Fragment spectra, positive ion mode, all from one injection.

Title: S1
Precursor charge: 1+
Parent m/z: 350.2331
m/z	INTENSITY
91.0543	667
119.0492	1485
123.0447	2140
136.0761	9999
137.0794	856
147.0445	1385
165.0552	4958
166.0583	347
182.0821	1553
C20H31NO4, seen as [M+H]+. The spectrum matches Tyr-C11:0, CCCCCCCCCCC(=O)NC(Cc1ccc(O)cc1)C(=O)O (MSI level 2). Branching and double-bond position are not determined by this spectrum. Observed at 6.5 min.
Annotated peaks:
  91.0543 C7H7+
  119.0492 C8H7O+
  136.0761 C8H10NO+
  147.0445 C9H7O2+
  165.0552 C9H9O3+
  182.0821 C9H12NO3+

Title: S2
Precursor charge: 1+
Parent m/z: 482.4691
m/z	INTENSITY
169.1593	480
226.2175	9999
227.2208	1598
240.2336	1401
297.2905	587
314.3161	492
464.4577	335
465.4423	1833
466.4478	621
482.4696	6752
Ion C29H60N3O2+, likely [M+H]+ of C29H59N3O2; structure open. Confidence 0.97. Observed at 7.1 min.
Candidates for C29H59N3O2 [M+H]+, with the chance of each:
  CCCCCCCCCCC(=O)NCCCCNCCCNC(=O)CCCCCCCCCC (in silico) (0.19)
  other (0.81)
Annotated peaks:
  169.1593 C11H21O+
  226.2175 C14H28NO+
  240.2336 C15H30NO+
  297.2905 C18H37N2O+
  465.4423 C29H57N2O2+
  482.4696 C29H60N3O2+ precursor

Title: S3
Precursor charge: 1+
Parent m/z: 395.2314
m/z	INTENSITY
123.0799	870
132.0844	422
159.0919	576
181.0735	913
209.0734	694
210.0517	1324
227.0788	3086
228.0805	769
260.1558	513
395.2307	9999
Ion C22H32N2NaO3+, likely [M+Na]+ of C22H32N2O3; structure open. Another ion of the same compound would help confirm this. Confidence 0.93. Observed at 7.1 min.
Annotated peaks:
  123.0799 C8H11O+
  159.0919 C10H11N2+
  181.0735 C10H10N2Na+
  227.0788 C11H12N2NaO2+
  260.1558 C20H20+•
  395.2307 C22H32N2NaO3+ precursor

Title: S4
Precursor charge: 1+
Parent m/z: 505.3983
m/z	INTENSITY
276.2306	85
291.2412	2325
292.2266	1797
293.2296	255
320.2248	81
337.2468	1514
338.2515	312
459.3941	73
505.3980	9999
Ion C28H54N2NaO4+, likely [M+Na]+ of C28H54N2O4; structure open. Another ion of the same compound would help confirm this. Confidence 0.90. Observed at 8.4 min.
Annotated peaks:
  291.2412 C16H32N2NaO+
  337.2468 C17H34N2NaO3+
  505.3980 C28H54N2NaO4+ precursor

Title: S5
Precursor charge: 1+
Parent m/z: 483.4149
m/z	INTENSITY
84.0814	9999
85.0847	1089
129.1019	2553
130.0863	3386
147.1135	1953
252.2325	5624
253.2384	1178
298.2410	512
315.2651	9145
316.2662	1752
Ion C28H55N2O4+, likely [M+H]+ of C28H54N2O4; structure open. Class: Carboxylic acids and derivatives. Confidence 0.97. Observed at 8.4 min.
Candidates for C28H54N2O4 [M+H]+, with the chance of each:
  CCCCCCCCCCC(=O)NCCCCC(NC(=O)CCCCCCCCCC)C(=O)O (in silico) (0.17)
  other (0.83)
Annotated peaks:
  84.0814 C5H10N+
  129.1019 C6H13N2O+
  130.0863 C6H12NO2+
  147.1135 C6H15N2O2+
  252.2325 C16H30NO+
  315.2651 C17H35N2O3+

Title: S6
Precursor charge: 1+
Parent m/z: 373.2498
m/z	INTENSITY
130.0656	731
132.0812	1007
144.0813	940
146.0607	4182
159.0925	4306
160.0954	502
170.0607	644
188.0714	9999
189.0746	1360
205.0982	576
Composition C22H33N2O3+; not identified further. Confidence 1.00. Observed at 7.1 min.
Annotated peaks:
  130.0656 C9H8N+
  132.0812 C9H10N+
  144.0813 C10H10N+
  146.0607 C9H8NO+
  159.0925 C10H11N2+
  170.0607 C11H8NO+
  188.0714 C11H10NO2+
  205.0982 C11H13N2O2+

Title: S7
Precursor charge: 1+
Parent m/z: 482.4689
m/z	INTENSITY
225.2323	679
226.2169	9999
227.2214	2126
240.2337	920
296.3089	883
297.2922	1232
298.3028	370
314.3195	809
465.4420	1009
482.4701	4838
Ion C29H60N3O2+, likely [M+H]+ of C29H59N3O2; structure open. Confidence 0.96. Observed at 7.0 min.
Candidates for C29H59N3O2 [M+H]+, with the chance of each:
  CCCCCCCCCCC(=O)NCCCCNCCCNC(=O)CCCCCCCCCC (in silico) (0.19)
  other (0.81)
Annotated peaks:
  225.2323 C14H29N2+
  226.2169 C14H28NO+
  240.2337 C15H30NO+
  465.4420 C29H57N2O2+
  482.4701 C29H60N3O2+ precursor

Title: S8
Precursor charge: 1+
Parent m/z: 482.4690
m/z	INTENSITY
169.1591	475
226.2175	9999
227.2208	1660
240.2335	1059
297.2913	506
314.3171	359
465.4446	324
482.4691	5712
Ion C29H60N3O2+, likely [M+H]+ of C29H59N3O2; structure open. Confidence 0.97. Observed at 7.1 min.
Candidates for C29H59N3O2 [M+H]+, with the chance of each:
  CCCCCCCCCCC(=O)NCCCCNCCCNC(=O)CCCCCCCCCC (in silico) (0.19)
  other (0.81)
Annotated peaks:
  169.1591 C11H21O+
  226.2175 C14H28NO+
  240.2335 C15H30NO+
  297.2913 C18H37N2O+
  482.4691 C29H60N3O2+ precursor

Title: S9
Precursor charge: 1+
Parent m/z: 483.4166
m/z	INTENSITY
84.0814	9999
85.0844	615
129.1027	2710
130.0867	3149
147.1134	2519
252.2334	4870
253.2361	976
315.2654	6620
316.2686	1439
Composition C28H55N2O4+; not identified further. Confidence 0.97. Observed at 8.4 min.
Annotated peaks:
  84.0814 C5H10N+
  129.1027 C6H13N2O+
  130.0867 C6H12NO2+
  147.1134 C6H15N2O2+
  252.2334 C16H30NO+
  315.2654 C17H35N2O3+

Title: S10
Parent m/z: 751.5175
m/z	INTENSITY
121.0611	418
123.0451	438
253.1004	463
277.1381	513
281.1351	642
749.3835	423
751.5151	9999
Unknown. Observed at 8.1 min.

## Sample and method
Mass spectrometer: maXis
Study design: Crude synthetic mixtures of N-acyl amides, made with fatty acids of different chain lengths and unsaturation, were analysed by LC-MS/MS. The spectra serve as reference standards for reverse metabolomics searches of public datasets. There is no biological comparison.
Sample metadata: material: synthetic N-acyl amide mixture from C11:0 fatty acid; method: LC-MS/MS positive mode, maXis Q-ToF; run type: standard
Dataset: Synthetic mixtures of acyl amides
